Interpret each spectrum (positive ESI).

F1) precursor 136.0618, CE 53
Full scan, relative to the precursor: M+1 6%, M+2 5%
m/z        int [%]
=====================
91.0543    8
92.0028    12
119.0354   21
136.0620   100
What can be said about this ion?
Ion formula C5H6N5+; adduct and structure open. tR 3.7 min.
Annotated peaks: 136.0620 = C5H6N5+ precursor; 119.0354 = C5H3N4+ (NH3 lost)

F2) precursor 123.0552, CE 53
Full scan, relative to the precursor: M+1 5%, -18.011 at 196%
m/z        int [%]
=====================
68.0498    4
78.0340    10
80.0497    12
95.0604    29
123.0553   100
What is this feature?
Ion C6H7N2O+, likely [M+H]+ of C6H6N2O; structure open. tR 3.7 min.
Annotated peaks: 123.0553 = C6H7N2O+ precursor; 95.0604 = C5H7N2+ (CO lost); 80.0497 = C5H6N+ (HNCO lost); 78.0340 = C5H4N+ (CH3NO lost); 68.0498 = C4H6N+ (C2HNO lost)
Possible structures for C6H6N2O [M+H]+ (probability): Isonicotinamide, NC(=O)c1ccncc1 (0.22); 4,5-dihydro-1H-pyrrolo[3,4-b]pyrrol-6-one, O=C1NCc2cc[nH]c21 (0.05); other (0.73)

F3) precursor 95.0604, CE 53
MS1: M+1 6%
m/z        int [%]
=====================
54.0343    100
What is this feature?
Ion formula C5H7N2+; adduct and structure open. tR 3.8 min.
Annotated peaks: 54.0343 = C3H4N+ (C2H3N lost)

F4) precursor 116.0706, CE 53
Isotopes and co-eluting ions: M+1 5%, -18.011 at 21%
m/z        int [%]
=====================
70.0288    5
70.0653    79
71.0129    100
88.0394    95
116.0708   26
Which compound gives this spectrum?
Ion C5H10NO2+, likely [M+H]+ of C5H9NO2; structure open. tR 3.9 min.
Annotated peaks: 116.0708 = C5H10NO2+ precursor; 88.0394 = C3H6NO2+ (C2H4 lost); 71.0129 = C3H3O2+ (C2H7N lost); 70.0653 = C4H8N+ (CH2O2 lost); 70.0288 = C3H4NO+ (C2H6O lost)

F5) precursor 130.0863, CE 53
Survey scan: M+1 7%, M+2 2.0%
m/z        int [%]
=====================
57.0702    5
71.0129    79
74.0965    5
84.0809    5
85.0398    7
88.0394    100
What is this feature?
Ion C6H12NO2+, likely [M+H]+ of C6H11NO2; structure open. tR 3.8 min.
Annotated peaks: 88.0394 = C3H6NO2+ (C3H6 lost); 84.0809 = C5H10N+ (CH2O2 lost); 74.0965 = C4H12N+ (C2O2 lost); 71.0129 = C3H3O2+ (C3H9N lost); 57.0702 = C4H9+ (C2H3NO2 lost)
Possible structures for C6H11NO2 [M+H]+ (probability): CC(C)NC(=O)C=CO (in silico) (0.09); 3-propoxyprop-2-enamide, CCCOC=CC(N)=O (0.03); 3-hydroxy-N-propylprop-2-enamide, CCCNC(=O)C=CO (0.03); other (0.85)

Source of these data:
Instrument: Thermo Q Exactive Orbitrap
Run type: blank
Data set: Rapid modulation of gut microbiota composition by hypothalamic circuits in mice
